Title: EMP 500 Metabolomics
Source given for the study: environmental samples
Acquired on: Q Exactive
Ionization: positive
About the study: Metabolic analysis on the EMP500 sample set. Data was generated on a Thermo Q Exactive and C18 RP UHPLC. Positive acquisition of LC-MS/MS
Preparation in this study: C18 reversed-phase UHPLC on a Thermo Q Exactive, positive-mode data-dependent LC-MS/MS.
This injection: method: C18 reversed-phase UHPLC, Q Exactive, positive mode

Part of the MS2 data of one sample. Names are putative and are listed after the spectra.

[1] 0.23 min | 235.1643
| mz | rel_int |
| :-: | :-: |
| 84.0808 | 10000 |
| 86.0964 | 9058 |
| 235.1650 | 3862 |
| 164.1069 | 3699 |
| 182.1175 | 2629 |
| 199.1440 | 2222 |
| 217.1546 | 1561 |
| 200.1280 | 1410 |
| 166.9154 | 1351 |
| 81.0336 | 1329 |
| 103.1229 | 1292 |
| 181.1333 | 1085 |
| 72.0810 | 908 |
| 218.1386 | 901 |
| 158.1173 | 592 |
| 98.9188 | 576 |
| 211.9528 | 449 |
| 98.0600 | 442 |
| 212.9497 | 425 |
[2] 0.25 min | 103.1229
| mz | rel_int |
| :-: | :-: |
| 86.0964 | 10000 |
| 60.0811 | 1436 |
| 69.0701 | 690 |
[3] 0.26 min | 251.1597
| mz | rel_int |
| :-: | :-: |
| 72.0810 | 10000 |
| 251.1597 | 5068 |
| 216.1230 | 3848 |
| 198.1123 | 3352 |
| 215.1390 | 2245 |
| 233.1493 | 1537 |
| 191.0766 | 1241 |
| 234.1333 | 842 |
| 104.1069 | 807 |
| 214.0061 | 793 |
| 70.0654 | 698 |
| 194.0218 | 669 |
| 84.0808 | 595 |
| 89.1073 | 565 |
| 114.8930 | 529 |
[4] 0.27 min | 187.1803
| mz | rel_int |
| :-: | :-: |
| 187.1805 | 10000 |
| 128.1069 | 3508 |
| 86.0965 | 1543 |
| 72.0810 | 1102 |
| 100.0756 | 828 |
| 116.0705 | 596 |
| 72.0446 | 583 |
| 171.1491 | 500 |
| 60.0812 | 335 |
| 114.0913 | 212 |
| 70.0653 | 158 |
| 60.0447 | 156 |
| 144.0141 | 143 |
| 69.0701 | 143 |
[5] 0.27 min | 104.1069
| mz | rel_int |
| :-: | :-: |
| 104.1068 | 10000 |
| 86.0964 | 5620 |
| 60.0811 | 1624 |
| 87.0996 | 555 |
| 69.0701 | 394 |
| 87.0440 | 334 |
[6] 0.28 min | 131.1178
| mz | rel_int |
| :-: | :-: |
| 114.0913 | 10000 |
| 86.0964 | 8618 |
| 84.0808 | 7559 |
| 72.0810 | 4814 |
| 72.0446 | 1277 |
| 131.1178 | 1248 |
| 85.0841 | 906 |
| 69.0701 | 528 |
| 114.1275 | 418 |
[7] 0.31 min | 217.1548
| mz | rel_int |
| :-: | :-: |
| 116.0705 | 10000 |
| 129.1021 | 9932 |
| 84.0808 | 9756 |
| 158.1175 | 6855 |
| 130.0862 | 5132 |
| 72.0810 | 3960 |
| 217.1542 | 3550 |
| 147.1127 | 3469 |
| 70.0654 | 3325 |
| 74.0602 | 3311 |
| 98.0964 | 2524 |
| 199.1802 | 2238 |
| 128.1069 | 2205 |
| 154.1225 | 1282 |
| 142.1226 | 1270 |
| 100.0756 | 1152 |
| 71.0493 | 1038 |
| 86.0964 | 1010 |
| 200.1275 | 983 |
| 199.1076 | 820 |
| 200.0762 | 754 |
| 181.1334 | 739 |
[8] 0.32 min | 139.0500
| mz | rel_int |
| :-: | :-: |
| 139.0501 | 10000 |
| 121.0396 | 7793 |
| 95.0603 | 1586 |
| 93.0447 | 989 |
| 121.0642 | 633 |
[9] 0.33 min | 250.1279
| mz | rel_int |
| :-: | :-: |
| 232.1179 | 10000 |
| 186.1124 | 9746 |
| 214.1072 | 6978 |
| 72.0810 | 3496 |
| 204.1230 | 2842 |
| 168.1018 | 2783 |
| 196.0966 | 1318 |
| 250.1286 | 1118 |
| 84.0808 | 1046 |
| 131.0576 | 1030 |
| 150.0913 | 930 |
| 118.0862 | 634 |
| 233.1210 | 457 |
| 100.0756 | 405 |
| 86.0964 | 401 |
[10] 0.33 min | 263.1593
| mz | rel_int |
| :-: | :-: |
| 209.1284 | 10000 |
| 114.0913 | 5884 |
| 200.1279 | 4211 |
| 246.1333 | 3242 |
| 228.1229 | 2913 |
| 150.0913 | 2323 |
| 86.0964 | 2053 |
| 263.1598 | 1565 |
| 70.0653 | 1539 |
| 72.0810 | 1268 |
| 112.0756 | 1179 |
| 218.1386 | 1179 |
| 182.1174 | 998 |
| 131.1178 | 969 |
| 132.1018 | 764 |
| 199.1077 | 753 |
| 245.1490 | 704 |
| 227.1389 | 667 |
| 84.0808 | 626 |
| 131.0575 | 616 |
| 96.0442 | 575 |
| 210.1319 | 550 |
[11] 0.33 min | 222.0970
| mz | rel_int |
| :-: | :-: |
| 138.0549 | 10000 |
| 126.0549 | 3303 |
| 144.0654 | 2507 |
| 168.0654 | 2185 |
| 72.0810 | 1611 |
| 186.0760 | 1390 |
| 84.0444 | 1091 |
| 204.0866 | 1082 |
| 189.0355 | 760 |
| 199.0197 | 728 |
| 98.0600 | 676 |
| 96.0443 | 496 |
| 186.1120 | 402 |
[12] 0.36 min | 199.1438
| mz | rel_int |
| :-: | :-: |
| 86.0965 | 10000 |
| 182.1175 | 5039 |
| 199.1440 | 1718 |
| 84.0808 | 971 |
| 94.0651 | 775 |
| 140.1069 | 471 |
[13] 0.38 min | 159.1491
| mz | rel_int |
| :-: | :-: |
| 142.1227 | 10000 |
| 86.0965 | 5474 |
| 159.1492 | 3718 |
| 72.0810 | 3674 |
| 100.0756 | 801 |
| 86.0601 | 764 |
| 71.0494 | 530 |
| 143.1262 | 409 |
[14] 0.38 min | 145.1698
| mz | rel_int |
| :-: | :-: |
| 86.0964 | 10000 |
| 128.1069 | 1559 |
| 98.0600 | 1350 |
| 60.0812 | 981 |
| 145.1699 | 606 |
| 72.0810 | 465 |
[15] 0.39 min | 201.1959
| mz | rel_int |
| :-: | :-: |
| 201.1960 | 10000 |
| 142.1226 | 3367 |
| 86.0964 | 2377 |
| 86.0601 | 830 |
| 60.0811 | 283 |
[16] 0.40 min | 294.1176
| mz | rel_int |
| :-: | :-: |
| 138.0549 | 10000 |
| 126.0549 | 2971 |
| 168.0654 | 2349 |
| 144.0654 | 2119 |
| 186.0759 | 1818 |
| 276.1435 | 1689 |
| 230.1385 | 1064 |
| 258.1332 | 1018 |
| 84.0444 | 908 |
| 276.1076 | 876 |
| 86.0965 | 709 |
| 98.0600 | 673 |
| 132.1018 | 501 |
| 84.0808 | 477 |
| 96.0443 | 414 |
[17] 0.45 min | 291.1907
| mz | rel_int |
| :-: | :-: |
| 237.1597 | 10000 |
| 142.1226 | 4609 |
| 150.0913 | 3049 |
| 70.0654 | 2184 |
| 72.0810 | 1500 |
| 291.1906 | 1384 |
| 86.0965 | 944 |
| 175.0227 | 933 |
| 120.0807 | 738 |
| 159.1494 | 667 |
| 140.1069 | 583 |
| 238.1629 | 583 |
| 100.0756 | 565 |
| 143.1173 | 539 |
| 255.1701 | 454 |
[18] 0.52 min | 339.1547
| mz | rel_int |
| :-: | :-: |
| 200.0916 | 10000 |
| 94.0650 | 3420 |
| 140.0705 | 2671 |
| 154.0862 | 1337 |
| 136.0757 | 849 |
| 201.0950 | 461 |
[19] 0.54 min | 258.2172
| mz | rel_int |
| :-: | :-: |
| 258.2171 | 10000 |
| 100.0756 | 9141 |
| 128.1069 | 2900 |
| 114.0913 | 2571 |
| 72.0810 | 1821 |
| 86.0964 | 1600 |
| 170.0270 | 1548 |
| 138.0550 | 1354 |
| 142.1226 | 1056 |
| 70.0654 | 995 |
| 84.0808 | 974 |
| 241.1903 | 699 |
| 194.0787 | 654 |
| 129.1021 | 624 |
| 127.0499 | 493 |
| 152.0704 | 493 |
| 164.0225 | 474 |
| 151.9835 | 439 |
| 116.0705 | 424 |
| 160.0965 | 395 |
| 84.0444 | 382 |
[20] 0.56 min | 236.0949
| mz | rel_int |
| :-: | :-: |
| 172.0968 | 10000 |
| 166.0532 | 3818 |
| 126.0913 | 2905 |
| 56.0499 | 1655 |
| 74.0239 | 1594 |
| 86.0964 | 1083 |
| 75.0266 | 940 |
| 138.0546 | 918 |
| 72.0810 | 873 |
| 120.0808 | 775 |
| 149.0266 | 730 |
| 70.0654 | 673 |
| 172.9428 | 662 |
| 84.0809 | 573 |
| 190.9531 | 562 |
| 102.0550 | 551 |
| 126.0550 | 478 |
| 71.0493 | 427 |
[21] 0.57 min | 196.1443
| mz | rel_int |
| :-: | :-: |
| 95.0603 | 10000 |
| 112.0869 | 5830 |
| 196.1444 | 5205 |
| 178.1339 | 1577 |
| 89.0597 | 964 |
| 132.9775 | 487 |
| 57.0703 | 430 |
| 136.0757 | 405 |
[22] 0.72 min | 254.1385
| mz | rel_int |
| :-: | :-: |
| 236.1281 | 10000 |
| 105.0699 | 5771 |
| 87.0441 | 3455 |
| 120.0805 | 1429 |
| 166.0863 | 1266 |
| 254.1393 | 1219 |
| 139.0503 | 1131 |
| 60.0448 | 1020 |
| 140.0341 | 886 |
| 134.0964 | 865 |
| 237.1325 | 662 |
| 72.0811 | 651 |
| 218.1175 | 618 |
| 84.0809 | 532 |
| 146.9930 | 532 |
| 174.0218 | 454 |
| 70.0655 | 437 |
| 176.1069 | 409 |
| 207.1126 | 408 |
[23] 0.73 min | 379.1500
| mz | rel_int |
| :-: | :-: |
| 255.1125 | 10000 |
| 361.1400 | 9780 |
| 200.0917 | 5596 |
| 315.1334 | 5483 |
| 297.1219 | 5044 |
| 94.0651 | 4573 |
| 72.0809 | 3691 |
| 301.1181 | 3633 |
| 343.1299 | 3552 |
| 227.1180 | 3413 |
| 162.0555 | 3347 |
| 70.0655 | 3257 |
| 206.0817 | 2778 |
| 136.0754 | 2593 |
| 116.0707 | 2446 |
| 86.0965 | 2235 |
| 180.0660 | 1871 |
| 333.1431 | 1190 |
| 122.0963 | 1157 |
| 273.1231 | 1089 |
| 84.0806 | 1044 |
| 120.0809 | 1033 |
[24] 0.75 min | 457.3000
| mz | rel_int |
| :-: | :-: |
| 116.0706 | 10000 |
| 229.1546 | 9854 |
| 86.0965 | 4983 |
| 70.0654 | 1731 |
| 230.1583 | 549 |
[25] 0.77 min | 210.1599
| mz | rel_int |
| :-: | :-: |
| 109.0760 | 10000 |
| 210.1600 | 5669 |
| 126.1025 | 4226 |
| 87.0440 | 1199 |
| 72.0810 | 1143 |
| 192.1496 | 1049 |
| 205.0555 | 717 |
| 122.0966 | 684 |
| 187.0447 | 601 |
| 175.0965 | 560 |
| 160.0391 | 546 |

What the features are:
1 (235.1643): Likely formula C10H22N2O4 ([M+H]+, ion C10H23N2O4+). Likely class: Organooxygen compounds.
Ranked candidates for C10H22N2O4 [M+H]+: 0.39 1-(5-aminopentylamino)-3,4,5-trihydroxypentan-2-one, NCCCCCNCC(=O)C(O)C(O)CO; 0.03 NCCCCCNCC1OC(O)C(O)C1O (in silico); 0.58 other
2 (103.1229): The ion is C5H15N2+. Likely class: Organonitrogen compounds. May be an in-source fragment.
3 (251.1597): Likely formula C10H22N2O5 ([M+H]+, ion C10H23N2O5+). Likely class: Organooxygen compounds.
4 (187.1803): The ion is C10H23N2O+.
Ranked candidates for C10H23N2O [M]+: 0.24 5-acetamidopentyl(trimethyl)azanium, CC(=O)NCCCCC[N+](C)(C)C; 0.76 other
5 (104.1069): Peaks explained: 86.0964 C5H12N+, 69.0701 C5H9+, 60.0811 C3H10N+. The ion is C5H14NO+.
6 (131.1178): Fragments: 114.0913 C6H12NO+, 86.0964 C5H12N+, 84.0808 C5H10N+, 72.0810 C4H10N+, 72.0446 C3H6NO+, 69.0701 C5H9+. The ion is C6H15N2O+. Likely class: Carboximidic acids and derivatives.
Ranked candidates for C6H14N2O [M+H]+: 0.18 N-acetylputrescine, CC(=O)NCCCCN; 0.04 N-(5-aminopentyl)formamide, NCCCCCNC=O; 0.78 other
7 (217.1548): C10H20N2O3, [M+H]+: Lys-C4:0 or an isomer (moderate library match). CCCC(=O)NC(CCCCN)C(=O)O
8 (139.0500): The precursor loses H2O (water) to 121.0396, CO2 (carbon dioxide) to 95.0603, CH2O2 (formic acid (or H2O + CO)) to 93.0447. C6H6N2O2, seen as [M+H]+. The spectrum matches Urocanic acid, O=C(O)C=Cc1cnc[nH]1 (MSI level 2). Class: Organoheterocyclic compounds > Azoles.
9 (250.1279): Likely formula C10H19NO6 ([M+H]+, ion C10H20NO6+).
Ranked candidates for C10H19NO6 [M+H]+: 0.12 CC(C)C(NCC1(O)OCC(O)C1O)C(=O)O (in silico); 0.08 CC(C)C(NCC(=O)C(O)C(O)CO)C(=O)O; 0.80 other
10 (263.1593): Likely formula C11H22N2O5 ([M+H]+, ion C11H23N2O5+).
Ranked candidates for C11H22N2O5 [M+H]+: 0.10 CC(=O)NCCCCNCC(=O)C(O)C(O)CO (in silico); 0.90 other
11 (222.0970): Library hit: N-acetylglucosamine; C8H15NO6; [M+H]+; CC(O)=NC1C(O)OC(CO)C(O)C1O. Could also be N-Acetyl-D-Mannosamine (CC(=O)NC(C=O)C(O)C(O)C(O)CO). Compound class: Organic oxygen compounds / Organooxygen compounds.
12 (199.1438): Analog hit: C3 1 N-Acyl Cadaverine | C=CC(=O)NCCCCCN | [M+H]+ | delta +42.0106 | +C2H2O. (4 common, 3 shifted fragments) Likely C10H18N2O2, observed as [M+H]+. The scaffold is a hypothesis.
13 (159.1491): The ion is C8H19N2O+. Likely class: Carboximidic acids and derivatives.
14 (145.1698): The ion is C8H21N2+. Likely class: Organonitrogen compounds.
Ranked candidates for C8H21N2 [M]+: 0.45 C[N+](C)(C)CCCCCN; 0.55 other
15 (201.1959): Likely formula C11H25N2O ([M]+, ion C11H25N2O+).
Ranked candidates for C11H25N2O [M]+: 0.18 CCC(=O)NCCCCC[N+](C)(C)C (in silico); 0.82 other
16 (294.1176): [M+H]+, C11H19NO8, O(C(C)C(=O)O)C1C(O)C(CO)OC(O)C1NC(C)=O, N-Acetylmuramic Acid [level 2]. Belongs to Organic oxygen compounds / Organooxygen compounds.
17 (291.1907): Ion formula probably C13H27N2O5+. Another ion of the same compound would help confirm this.
18 (339.1547): The ion is C16H23N2O6+. Another ion of the same compound would help confirm this.
19 (258.2172): Likely formula C13H27N3O2 ([M+H]+, ion C13H28N3O2+).
Ranked candidates for C13H27N3O2 [M+H]+: 0.12 CCCC(=O)NCCCCNCCCNC(C)=O (in silico); 0.07 CCCC(=O)NCCCNCCCCNC(C)=O (in silico); 0.81 other
20 (236.0949): Fragments: 172.0968 C8H14NO3+, 166.0532 C5H12NO3S+, 126.0913 C7H12NO+. Likely formula C9H17NO4S ([M+H]+, ion C9H18NO4S+). Likely class: Carboxylic acids and derivatives.
21 (196.1443): Likely formula C10H17N3O ([M+H]+, ion C10H18N3O+). Likely class: Fatty Acyls.
22 (254.1385): Likely formula C13H19NO4 ([M+H]+, ion C13H20NO4+). Likely class: Benzene and substituted derivatives.
23 (379.1500): Likely formula C18H22N2O7 ([M+H]+, ion C18H23N2O7+).
24 (457.3000): The ion is C22H41N4O6+. Likely class: Carboxylic acids and derivatives.
25 (210.1599): Likely formula C11H19N3O ([M+H]+, ion C11H20N3O+). Likely class: Fatty Acyls.
